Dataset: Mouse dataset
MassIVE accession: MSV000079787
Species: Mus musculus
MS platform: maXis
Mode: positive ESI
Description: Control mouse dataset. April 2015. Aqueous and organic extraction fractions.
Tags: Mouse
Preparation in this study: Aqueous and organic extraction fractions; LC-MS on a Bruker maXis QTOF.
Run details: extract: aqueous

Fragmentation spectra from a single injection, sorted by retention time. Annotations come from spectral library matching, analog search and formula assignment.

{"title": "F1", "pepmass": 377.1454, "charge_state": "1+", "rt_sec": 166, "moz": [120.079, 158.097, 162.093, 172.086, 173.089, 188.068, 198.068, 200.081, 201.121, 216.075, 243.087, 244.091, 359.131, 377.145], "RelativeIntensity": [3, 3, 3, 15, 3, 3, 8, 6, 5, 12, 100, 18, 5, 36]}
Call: Riboflavin, Cc1cc2nc3c(=O)[nH]c(=O)nc-3n(CC(O)C(O)C(O)CO)c2cc1C; C17H20N4O6, [M+H]+. No standard was run. Confidence 0.91.
Candidates for C17H20N4O6 [M+H]+, with the chance of each: Riboflavin, Cc1cc2nc3c(=O)[nH]c(=O)nc-3n(CC(O)C(O)C(O)CO)c2cc1C 91% | not listed 9%
Assigned peaks: m/z 172.086 C10H10N3+ | m/z 200.081 C11H10N3O+ | m/z 201.121 C9H17N2O3+ | m/z 216.075 C11H10N3O2+ | m/z 243.087 C12H11N4O2+ (*n1c2nc(=O)[nH]c(=O)c-2nc2cc(C)c(C)cc21) | m/z 359.131 C17H19N4O5+ | m/z 377.145 C17H21N4O6+ precursor

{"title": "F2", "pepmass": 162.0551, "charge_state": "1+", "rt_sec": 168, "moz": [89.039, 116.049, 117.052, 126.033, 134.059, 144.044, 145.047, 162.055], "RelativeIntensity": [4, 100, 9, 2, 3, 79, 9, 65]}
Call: Ion formula C9H8NO2+; adduct and structure open. Confidence 1.00.
Assigned peaks: m/z 89.039 C7H5+ | m/z 116.049 C8H6N+ | m/z 144.044 C9H6NO+ | m/z 162.055 C9H8NO2+ precursor

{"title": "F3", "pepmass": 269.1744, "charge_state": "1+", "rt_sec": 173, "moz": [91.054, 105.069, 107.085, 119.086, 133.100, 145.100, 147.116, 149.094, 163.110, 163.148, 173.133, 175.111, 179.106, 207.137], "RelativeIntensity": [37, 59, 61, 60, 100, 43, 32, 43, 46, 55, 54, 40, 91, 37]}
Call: Ion formula C15H25O4+; adduct and structure open. Confidence 1.00.
Candidates for C15H24O4 [M+H]+, with the chance of each: Deoxydihydro-artemisinin, CC1CCC2C(C)C(O)OC3OC4(C)CCC1C32O4 6% | CC1CCC2C(C)COC3OC4(C)CCC1C32OO4 4% | not listed 90%
Assigned peaks: m/z 91.054 C7H7+ | m/z 105.069 C8H9+ | m/z 107.085 C8H11+ | m/z 119.086 C9H11+ | m/z 133.100 C10H13+ | m/z 145.100 C11H13+ | m/z 147.116 C11H15+ | m/z 163.110 C11H15O+ | m/z 163.148 C12H19+ | m/z 173.133 C13H17+ | m/z 175.111 C12H15O+ | m/z 179.106 C11H15O2+ | m/z 207.137 C13H19O2+

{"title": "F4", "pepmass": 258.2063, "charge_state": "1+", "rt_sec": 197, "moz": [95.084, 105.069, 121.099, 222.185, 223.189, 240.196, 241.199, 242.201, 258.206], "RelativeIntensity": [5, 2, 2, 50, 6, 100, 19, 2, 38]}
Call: C14H28NO3+; most likely C14H27NO3 as [M+H]+. No structure assigned. Confidence 0.92.
Candidates for C14H27NO3 [M+H]+, with the chance of each: CC1NC(CCCCCCCC(=O)O)CCC1O 21% | not listed 79%
Assigned peaks: m/z 222.185 C14H24NO+ | m/z 240.196 C14H26NO2+ | m/z 258.206 C14H28NO3+ precursor

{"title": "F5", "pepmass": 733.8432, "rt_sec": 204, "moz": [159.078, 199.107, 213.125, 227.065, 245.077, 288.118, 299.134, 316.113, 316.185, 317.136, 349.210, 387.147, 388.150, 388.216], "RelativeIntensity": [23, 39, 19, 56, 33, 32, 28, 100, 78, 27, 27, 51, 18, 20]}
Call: No confident match or formula.

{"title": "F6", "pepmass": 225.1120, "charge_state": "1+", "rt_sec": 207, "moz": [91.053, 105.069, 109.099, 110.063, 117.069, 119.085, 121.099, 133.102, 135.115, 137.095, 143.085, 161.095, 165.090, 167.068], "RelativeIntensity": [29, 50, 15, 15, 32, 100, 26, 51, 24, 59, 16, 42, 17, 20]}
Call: Ion formula C12H17O4+; adduct and structure open. Confidence 1.00.
Assigned peaks: m/z 91.053 C7H7+ | m/z 105.069 C8H9+ | m/z 117.069 C9H9+ | m/z 119.085 C9H11+ | m/z 135.115 C10H15+ | m/z 137.095 C9H13O+ | m/z 143.085 C11H11+ | m/z 161.095 C11H13O+ | m/z 165.090 C10H13O2+

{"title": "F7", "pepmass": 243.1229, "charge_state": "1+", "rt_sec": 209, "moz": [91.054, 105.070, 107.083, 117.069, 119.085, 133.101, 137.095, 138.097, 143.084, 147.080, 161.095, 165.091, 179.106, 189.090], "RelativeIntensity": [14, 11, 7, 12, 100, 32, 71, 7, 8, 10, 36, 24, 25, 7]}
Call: Ion formula C12H19O5+; adduct and structure open. Confidence 1.00.
Assigned peaks: m/z 91.054 C7H7+ | m/z 105.070 C8H9+ | m/z 117.069 C9H9+ | m/z 119.085 C9H11+ | m/z 133.101 C10H13+ | m/z 137.095 C9H13O+ | m/z 147.080 C10H11O+ | m/z 161.095 C11H13O+ | m/z 165.091 C10H13O2+ | m/z 179.106 C11H15O2+ | m/z 189.090 C12H13O2+

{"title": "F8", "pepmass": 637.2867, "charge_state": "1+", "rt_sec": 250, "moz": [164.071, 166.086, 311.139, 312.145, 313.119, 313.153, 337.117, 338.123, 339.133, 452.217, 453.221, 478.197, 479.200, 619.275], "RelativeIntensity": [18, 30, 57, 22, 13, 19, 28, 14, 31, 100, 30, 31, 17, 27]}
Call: C33H41N4O9+; most likely C33H40N4O9 as [M+H]+. No structure assigned. Confidence 0.94.
Candidates for C33H40N4O9 [M+H]+, with the chance of each: CC1=C(CCC(=O)O)C(=Cc2[nH]c(CC3NC(=O)C(C(O)CO)=C3C)c(C)c2CCC(=O)O)N=C1C=C1NC(=O)C(C)=C1CCO (in silico) 6% | Cc1c(C=O)[nH]c(Cc2[nH]c3c(c2C)C(=O)C(C(=O)O)C3c2[nH]c(CC3NC(=O)C(CO)C3C)c(C)c2CCC(=O)O)c1CCO (in silico) 4% | not listed 90%
Assigned peaks: m/z 164.071 C9H10NO2+ | m/z 166.086 C9H12NO2+ | m/z 311.139 C18H19N2O3+ | m/z 313.153 C18H21N2O3+ | m/z 337.117 C19H17N2O4+ | m/z 339.133 C19H19N2O4+ | m/z 479.200 C23H31N2O9+ | m/z 619.275 C33H39N4O8+

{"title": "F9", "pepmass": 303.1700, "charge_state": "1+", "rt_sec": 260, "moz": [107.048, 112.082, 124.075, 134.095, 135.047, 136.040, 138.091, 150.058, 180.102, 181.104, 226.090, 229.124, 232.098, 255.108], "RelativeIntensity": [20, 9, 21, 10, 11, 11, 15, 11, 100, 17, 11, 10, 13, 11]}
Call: C17H23N2O3+; most likely C17H22N2O3 as [M+H]+. No structure assigned. Confidence 0.90.
Assigned peaks: m/z 107.048 C7H7O+ | m/z 124.075 C7H10NO+ | m/z 138.091 C8H12NO+ | m/z 180.102 C10H14NO2+

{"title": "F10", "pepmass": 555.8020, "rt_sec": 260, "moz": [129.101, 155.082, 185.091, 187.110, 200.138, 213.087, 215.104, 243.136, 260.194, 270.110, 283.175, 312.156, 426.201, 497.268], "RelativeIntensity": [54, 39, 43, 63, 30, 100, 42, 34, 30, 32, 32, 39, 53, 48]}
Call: Unassigned.

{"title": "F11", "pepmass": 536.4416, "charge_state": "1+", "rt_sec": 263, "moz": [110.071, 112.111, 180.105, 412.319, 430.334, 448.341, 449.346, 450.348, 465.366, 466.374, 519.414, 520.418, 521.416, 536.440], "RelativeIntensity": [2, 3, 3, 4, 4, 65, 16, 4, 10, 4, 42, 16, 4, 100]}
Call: Tentative composition C31H58N3O4+. Likely class: Steroids and steroid derivatives. Confidence 0.88.
Assigned peaks: m/z 112.111 C7H14N+ | m/z 448.341 C27H46NO4+ | m/z 465.366 C27H49N2O4+ | m/z 519.414 C31H55N2O4+ | m/z 536.440 C31H58N3O4+ precursor

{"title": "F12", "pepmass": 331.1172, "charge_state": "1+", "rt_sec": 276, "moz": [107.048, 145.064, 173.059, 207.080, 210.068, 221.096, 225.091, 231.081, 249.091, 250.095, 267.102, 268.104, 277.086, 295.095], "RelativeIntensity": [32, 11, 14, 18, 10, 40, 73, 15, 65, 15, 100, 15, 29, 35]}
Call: C18H19O6+; most likely C18H18O6 as [M+H]+. No structure assigned. Confidence 0.99.
Assigned peaks: m/z 107.048 C7H7O+ | m/z 145.064 C10H9O+ | m/z 173.059 C11H9O2+ | m/z 207.080 C15H11O+ | m/z 221.096 C16H13O+ | m/z 225.091 C15H13O2+ | m/z 249.091 C17H13O2+ | m/z 267.102 C17H15O3+ | m/z 277.086 C18H13O3+ | m/z 295.095 C18H15O4+

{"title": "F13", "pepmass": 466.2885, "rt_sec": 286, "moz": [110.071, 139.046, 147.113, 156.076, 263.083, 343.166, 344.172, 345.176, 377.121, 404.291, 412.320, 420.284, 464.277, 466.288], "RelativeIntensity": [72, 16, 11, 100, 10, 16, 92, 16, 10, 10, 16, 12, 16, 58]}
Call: Unknown.

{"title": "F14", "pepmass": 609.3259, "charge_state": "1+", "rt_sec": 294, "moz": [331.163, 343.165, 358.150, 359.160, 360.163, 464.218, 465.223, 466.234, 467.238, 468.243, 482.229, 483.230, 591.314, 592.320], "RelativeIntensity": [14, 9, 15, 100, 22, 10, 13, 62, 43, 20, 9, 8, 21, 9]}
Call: C33H45N4O7+; most likely C33H44N4O7 as [M+H]+. No structure assigned. Confidence 0.97.
Assigned peaks: m/z 331.163 C18H23N2O4+ | m/z 343.165 C19H23N2O4+ | m/z 358.150 C19H22N2O5+• | m/z 359.160 C19H23N2O5+ | m/z 465.223 C28H33O6+ | m/z 467.238 C28H35O6+ | m/z 591.314 C33H43N4O6+

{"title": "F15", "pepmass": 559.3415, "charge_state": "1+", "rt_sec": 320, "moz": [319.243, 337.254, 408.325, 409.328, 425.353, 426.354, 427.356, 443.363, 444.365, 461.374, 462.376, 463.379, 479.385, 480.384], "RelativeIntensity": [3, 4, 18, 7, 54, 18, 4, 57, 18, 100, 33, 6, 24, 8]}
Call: C28H51N2O7S+; most likely C28H50N2O7S as [M+H]+. No structure assigned. Confidence 0.93.
Candidates for C28H50N2O7S [M+H]+, with the chance of each: CC(CCC(=O)NCCCCN)C1CCC2C3C(O)CC4CC(OS(=O)(=O)O)CCC4(C)C3CC(O)C12C (in silico) 17% | CC(CCC(=O)NCCCCN)C1CCC2C3C(O)CC4CC(O)CCC4(C)C3CC(OS(=O)(=O)O)C12C (in silico) 4% | CC(CCC(=O)NCCCCN)C1CCC2C3C(OS(=O)(=O)O)CC4CC(O)CCC4(C)C3CC(O)C12C (in silico) 3% | not listed 76%
Assigned peaks: m/z 425.353 C25H49N2OS+ | m/z 443.363 C25H51N2O2S+ | m/z 461.374 C28H49N2O3+ | m/z 479.385 C28H51N2O4+

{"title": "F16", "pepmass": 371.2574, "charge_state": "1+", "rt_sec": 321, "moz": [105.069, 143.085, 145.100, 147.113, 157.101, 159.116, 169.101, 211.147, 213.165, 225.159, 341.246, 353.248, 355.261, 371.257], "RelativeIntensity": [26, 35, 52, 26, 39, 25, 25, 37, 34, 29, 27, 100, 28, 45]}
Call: Ion formula C24H35O3+; adduct and structure open. Confidence 1.00.
Assigned peaks: m/z 105.069 C8H9+ | m/z 143.085 C11H11+ | m/z 145.100 C11H13+ | m/z 157.101 C12H13+ | m/z 159.116 C12H15+ | m/z 169.101 C13H13+ | m/z 211.147 C16H19+ | m/z 341.246 C23H33O2+ | m/z 353.248 C24H33O2+ | m/z 371.257 C24H35O3+ precursor

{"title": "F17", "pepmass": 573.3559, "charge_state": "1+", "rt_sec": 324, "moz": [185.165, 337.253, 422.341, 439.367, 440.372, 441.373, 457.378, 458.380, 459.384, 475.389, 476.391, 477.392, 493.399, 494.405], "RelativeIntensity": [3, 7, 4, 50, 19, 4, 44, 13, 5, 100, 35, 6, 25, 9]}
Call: C29H53N2O7S+; most likely C29H52N2O7S as [M+H]+. No structure assigned. Confidence 0.96.
Candidates for C29H52N2O7S [M+H]+, with the chance of each: CC(CCC(=O)NCCCCCN)C1CCC2C3C(O)CC4CC(OS(=O)(=O)O)CCC4(C)C3CC(O)C12C (in silico) 17% | CC(CCC(=O)NCCCCCN)C1CCC2C3C(O)CC4CC(O)CCC4(C)C3CC(OS(=O)(=O)O)C12C (in silico) 3% | not listed 80%
Assigned peaks: m/z 337.253 C21H37OS+ | m/z 457.378 C26H53N2O2S+ | m/z 475.389 C29H51N2O3+ | m/z 493.399 C29H53N2O4+

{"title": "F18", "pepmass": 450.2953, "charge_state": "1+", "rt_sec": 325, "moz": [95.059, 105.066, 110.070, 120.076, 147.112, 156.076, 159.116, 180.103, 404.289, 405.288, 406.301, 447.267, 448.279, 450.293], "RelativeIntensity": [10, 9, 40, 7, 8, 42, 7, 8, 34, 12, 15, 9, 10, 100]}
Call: Ion formula C24H40N3O5+; adduct and structure open. Confidence 0.91.
Assigned peaks: m/z 105.066 C3H9N2O2+ | m/z 110.070 C5H8N3+ | m/z 120.076 C3H10N3O2+ | m/z 147.112 C6H15N2O2+ | m/z 156.076 C6H10N3O2+ | m/z 159.116 C12H15+ | m/z 404.289 C23H38N3O3+ | m/z 450.293 C24H40N3O5+ precursor

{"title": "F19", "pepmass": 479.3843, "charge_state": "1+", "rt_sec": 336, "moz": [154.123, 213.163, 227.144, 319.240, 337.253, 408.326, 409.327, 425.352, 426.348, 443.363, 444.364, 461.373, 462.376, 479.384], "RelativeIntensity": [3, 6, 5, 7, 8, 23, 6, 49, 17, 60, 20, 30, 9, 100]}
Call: [M+H]+ of C28H50N2O4: Putrescine-CA, CC(CCC(=O)NCCCCN)C1CCC2C3C(O)CC4CC(O)CCC4(C)C3CC(O)C12C, or an isomer much like it. Likely class: Steroids and steroid derivatives. Confidence 0.90.
Candidates for C28H50N2O4 [M+H]+, with the chance of each: Putrescine-CA, CC(CCC(=O)NCCCCN)C1CCC2C3C(O)CC4CC(O)CCC4(C)C3CC(O)C12C 49% | CC(CCC(=O)NCCCCN)C1CCC2C3C(O)C(O)C4CC(O)CCC4(C)C3CCC12C (in silico) 3% | not listed 48%
Assigned peaks: m/z 154.123 C9H16NO+ | m/z 213.163 C16H21+ | m/z 408.326 C28H42NO+ | m/z 425.352 C28H45N2O+ | m/z 443.363 C28H47N2O2+ | m/z 461.373 C28H49N2O3+ | m/z 479.384 C28H51N2O4+ precursor

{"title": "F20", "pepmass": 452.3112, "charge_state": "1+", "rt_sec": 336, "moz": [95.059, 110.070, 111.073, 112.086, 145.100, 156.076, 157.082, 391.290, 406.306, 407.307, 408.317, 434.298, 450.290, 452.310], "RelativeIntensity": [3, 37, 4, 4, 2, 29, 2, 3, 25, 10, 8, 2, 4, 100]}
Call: C24H42N3O5+; most likely C24H41N3O5 as [M+H]+. No structure assigned. Confidence 0.92.
Candidates for C24H41N3O5 [M+H]+, with the chance of each: O=C(O)CCCCCCCCCCCCCCCCC(=O)NC(Cc1cnc[nH]1)C(=O)O (in silico) 12% | O=C(CCCCCCCC1OC1CCCCCCCCO)NC(Cc1cnc[nH]1)C(=O)O (in silico) 4% | not listed 84%
Assigned peaks: m/z 110.070 C5H8N3+ | m/z 112.086 C5H10N3+ | m/z 145.100 C11H13+ | m/z 156.076 C6H10N3O2+ | m/z 406.306 C23H40N3O3+ | m/z 434.298 C24H40N3O4+ | m/z 452.310 C24H42N3O5+ precursor

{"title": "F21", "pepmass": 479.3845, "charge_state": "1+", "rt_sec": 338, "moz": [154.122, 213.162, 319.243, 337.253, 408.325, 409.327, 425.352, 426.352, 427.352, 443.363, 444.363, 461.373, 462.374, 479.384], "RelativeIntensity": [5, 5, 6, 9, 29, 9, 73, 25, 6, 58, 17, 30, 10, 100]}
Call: Formula C28H50N2O4, ion [M+H]+. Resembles Putrescine-CA (CC(CCC(=O)NCCCCN)C1CCC2C3C(O)CC4CC(O)CCC4(C)C3CC(O)C12C) but not peak for peak; possibly an isomer.
Assigned peaks: m/z 154.122 C9H16NO+ | m/z 213.162 C16H21+ | m/z 408.325 C28H42NO+ | m/z 425.352 C28H45N2O+ | m/z 443.363 C28H47N2O2+ | m/z 461.373 C28H49N2O3+ | m/z 479.384 C28H51N2O4+ precursor

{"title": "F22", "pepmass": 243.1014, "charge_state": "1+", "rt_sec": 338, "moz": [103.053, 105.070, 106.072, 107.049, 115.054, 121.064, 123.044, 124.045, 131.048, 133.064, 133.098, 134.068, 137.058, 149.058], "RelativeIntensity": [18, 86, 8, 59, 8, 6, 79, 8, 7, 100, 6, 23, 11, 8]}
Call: C15H14O3, [M+H]+: Equol or an isomer (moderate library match). Oc1ccc(C2COc3cc(O)ccc3C2)cc1.
Assigned peaks: m/z 105.070 C8H9+ | m/z 107.049 C7H7O+ | m/z 115.054 C9H7+ | m/z 121.064 C8H9O+ | m/z 123.044 C7H7O2+ | m/z 131.048 C9H7O+ | m/z 133.064 C9H9O+ | m/z 149.058 C9H9O2+

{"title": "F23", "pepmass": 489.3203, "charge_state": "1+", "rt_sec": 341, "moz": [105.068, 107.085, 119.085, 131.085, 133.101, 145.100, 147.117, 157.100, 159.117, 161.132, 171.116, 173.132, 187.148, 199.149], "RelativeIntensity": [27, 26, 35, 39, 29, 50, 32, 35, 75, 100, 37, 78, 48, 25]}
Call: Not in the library, but it fragments like a known compound (CC1CCC2(C(=O)O)CCC3(C)C(=CCC4C5(C)C(O)C(O)C(O)C(C)(C)C5CCC43C)C2C1(C)O) offset by -16.0313 = -CH4. Ion C29H45O6+, neutral C29H44O6. The formula is firmer than the structure.
Assigned peaks: m/z 107.085 C8H11+ | m/z 119.085 C9H11+ | m/z 131.085 C10H11+ | m/z 133.101 C10H13+ | m/z 145.100 C11H13+ | m/z 147.117 C11H15+ | m/z 157.100 C12H13+ | m/z 159.117 C12H15+ | m/z 161.132 C12H17+ | m/z 171.116 C13H15+ | m/z 173.132 C13H17+ | m/z 187.148 C14H19+

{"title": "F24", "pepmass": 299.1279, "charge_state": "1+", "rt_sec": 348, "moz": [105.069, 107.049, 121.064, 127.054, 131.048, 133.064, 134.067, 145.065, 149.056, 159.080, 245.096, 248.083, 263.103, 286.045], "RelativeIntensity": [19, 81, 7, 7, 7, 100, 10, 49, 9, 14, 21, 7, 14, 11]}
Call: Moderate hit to Enterolactone, O=C1OCC(Cc2cccc(O)c2)C1Cc1cccc(O)c1; C18H18O4 as [M+H]+. The formula is firmer than the structure.
Assigned peaks: m/z 105.069 C8H9+ | m/z 107.049 C7H7O+ | m/z 121.064 C8H9O+ | m/z 131.048 C9H7O+ | m/z 133.064 C9H9O+ | m/z 145.065 C10H9O+ | m/z 159.080 C11H11O+ | m/z 245.096 C18H13O+

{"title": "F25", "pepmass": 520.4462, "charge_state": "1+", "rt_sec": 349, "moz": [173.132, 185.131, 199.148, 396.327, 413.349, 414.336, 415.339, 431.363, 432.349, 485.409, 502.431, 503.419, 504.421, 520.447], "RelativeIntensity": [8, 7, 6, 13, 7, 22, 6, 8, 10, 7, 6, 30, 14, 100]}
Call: C31H58N3O3+; most likely C31H57N3O3 as [M+H]+. No structure assigned. Confidence 0.91.
Candidates for C31H57N3O3 [M+H]+, with the chance of each: CC(CCC(=O)NCCCNCCCCN)C1CCC2C3CC(O)C4CC(O)CCC4(C)C3CCC12C (in silico) 8% | CC(CCC(=O)NCCCCNCCCN)C1CCC2C3CCC4CC(O)CCC4(C)C3CC(O)C12C (in silico) 3% | CC(CCC(=O)NCCCNCCCCN)C1CCC2C3C(O)CC4CC(O)CCC4(C)C3CCC12C (in silico) 3% | not listed 86%
Assigned peaks: m/z 173.132 C13H17+ | m/z 185.131 C14H17+ | m/z 199.148 C15H19+ | m/z 431.363 C27H47N2O2+ | m/z 485.409 C31H53N2O2+ | m/z 503.419 C31H55N2O3+ | m/z 520.447 C31H58N3O3+ precursor

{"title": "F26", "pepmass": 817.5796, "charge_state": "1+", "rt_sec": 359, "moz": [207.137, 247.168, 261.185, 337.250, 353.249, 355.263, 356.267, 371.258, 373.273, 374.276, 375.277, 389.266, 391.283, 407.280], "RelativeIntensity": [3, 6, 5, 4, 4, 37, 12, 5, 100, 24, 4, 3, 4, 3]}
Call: Ion formula C48H81O10+; adduct and structure open. Confidence 1.00.
Candidates for C24H40O5 [2M+H]+, with the chance of each: cholic acid, CC(CCC(=O)O)C1CCC2C3C(O)CC4CC(O)CCC4(C)C3CC(O)C12C 30% | not listed 70%
Assigned peaks: m/z 247.168 C16H23O2+ | m/z 261.185 C17H25O2+ | m/z 355.263 C24H35O2+ | m/z 371.258 C24H35O3+ | m/z 373.273 C24H37O3+ | m/z 391.283 C24H39O4+

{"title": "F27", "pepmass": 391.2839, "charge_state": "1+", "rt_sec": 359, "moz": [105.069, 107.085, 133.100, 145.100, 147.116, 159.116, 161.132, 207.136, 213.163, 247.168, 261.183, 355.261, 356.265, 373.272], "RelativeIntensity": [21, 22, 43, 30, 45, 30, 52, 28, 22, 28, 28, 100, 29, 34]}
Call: C24H39O4+; most likely C24H38O4 as [M+H]+. No structure assigned. Likely class: Steroids and steroid derivatives. Confidence 0.77.
Candidates, with the chance of each: CC(CCC(=O)O)C1CCC2C3CC(=O)C4CC(O)CCC4(C)C3CCC12C as [M+H]+ 16% | 3beta,7beta-Dihydroxychol-5-en-24-oic Acid, CC(CCC(=O)O)C1CCC2C3C(O)C=C4CC(O)CCC4(C)C3CCC12C as [M+H]+ 6% | Muricholic acid, CC(CCC(=O)O)C1CCC2C3C(O)C(O)C4CC(O)CCC4(C)C3CCC12C as [M+H-H2O]+ 4% | 12alpha-hydroxy-3-oxo-5beta-cholan-24-oate, CC(CCC(=O)O)C1CCC2C3CCC4CC(=O)CCC4(C)C3CC(O)C12C as [M+H]+ 4% | not listed 70%
Assigned peaks: m/z 105.069 C8H9+ | m/z 107.085 C8H11+ | m/z 133.100 C10H13+ | m/z 145.100 C11H13+ | m/z 147.116 C11H15+ | m/z 159.116 C12H15+ | m/z 161.132 C12H17+ | m/z 207.136 C13H19O2+ | m/z 213.163 C16H21+ | m/z 247.168 C16H23O2+ | m/z 261.183 C17H25O2+ | m/z 355.261 C24H35O2+ | m/z 373.272 C24H37O3+

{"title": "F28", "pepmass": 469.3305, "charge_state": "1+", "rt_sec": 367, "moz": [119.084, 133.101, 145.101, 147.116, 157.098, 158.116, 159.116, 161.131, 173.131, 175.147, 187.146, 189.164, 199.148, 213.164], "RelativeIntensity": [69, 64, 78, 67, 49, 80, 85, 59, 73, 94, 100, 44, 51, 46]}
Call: Ion formula C30H45O4+; adduct and structure open. Confidence 0.99.
Assigned peaks: m/z 133.101 C10H13+ | m/z 145.101 C11H13+ | m/z 147.116 C11H15+ | m/z 159.116 C12H15+ | m/z 161.131 C12H17+ | m/z 173.131 C13H17+ | m/z 175.147 C13H19+ | m/z 187.146 C14H19+ | m/z 189.164 C14H21+ | m/z 199.148 C15H19+ | m/z 213.164 C16H21+

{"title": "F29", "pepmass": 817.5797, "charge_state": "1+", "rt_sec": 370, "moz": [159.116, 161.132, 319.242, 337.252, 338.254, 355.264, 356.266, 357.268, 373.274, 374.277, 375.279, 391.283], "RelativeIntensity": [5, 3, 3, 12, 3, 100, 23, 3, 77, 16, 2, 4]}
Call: Ion formula C48H81O10+; adduct and structure open. Confidence 1.00.
Candidates for C24H40O5 [2M+H]+, with the chance of each: cholic acid, CC(CCC(=O)O)C1CCC2C3C(O)CC4CC(O)CCC4(C)C3CC(O)C12C 30% | not listed 70%
Assigned peaks: m/z 159.116 C12H15+ | m/z 337.252 C24H33O+ | m/z 355.264 C24H35O2+ | m/z 373.274 C24H37O3+

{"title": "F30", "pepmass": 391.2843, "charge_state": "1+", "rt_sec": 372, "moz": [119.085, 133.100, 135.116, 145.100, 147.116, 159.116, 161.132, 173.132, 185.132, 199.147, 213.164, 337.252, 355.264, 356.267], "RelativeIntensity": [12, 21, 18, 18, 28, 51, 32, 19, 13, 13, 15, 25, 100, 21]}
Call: Ion formula C24H39O4+; adduct and structure open. Confidence 1.00.
Assigned peaks: m/z 119.085 C9H11+ | m/z 133.100 C10H13+ | m/z 135.116 C10H15+ | m/z 145.100 C11H13+ | m/z 147.116 C11H15+ | m/z 159.116 C12H15+ | m/z 161.132 C12H17+ | m/z 173.132 C13H17+ | m/z 185.132 C14H17+ | m/z 199.147 C15H19+ | m/z 213.164 C16H21+ | m/z 337.252 C24H33O+ | m/z 355.264 C24H35O2+

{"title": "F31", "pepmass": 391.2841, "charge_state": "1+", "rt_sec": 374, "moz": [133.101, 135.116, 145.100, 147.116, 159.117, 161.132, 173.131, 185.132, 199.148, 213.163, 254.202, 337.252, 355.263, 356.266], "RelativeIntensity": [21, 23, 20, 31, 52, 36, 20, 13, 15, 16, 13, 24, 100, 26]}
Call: Ion formula C24H39O4+; adduct and structure open. Confidence 1.00.
Assigned peaks: m/z 133.101 C10H13+ | m/z 135.116 C10H15+ | m/z 145.100 C11H13+ | m/z 147.116 C11H15+ | m/z 159.117 C12H15+ | m/z 161.132 C12H17+ | m/z 173.131 C13H17+ | m/z 185.132 C14H17+ | m/z 199.148 C15H19+ | m/z 213.163 C16H21+ | m/z 254.202 C19H26+• | m/z 337.252 C24H33O+ | m/z 355.263 C24H35O2+

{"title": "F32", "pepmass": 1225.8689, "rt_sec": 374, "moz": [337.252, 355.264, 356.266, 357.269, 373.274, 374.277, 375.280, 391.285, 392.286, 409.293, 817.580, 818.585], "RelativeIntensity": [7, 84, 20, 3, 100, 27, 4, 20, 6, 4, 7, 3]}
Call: No confident match or formula.

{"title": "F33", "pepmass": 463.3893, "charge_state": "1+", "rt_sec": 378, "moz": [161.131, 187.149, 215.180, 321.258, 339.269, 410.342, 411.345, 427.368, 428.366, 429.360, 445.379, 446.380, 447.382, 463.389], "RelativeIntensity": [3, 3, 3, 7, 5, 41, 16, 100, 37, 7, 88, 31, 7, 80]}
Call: C28H51N2O3+; most likely C28H50N2O3 as [M+H]+. No structure assigned. Likely class: Steroids and steroid derivatives. Confidence 0.98.
Assigned peaks: m/z 410.342 C28H44NO+ | m/z 427.368 C28H47N2O+ | m/z 445.379 C28H49N2O2+ | m/z 463.389 C28H51N2O3+ precursor
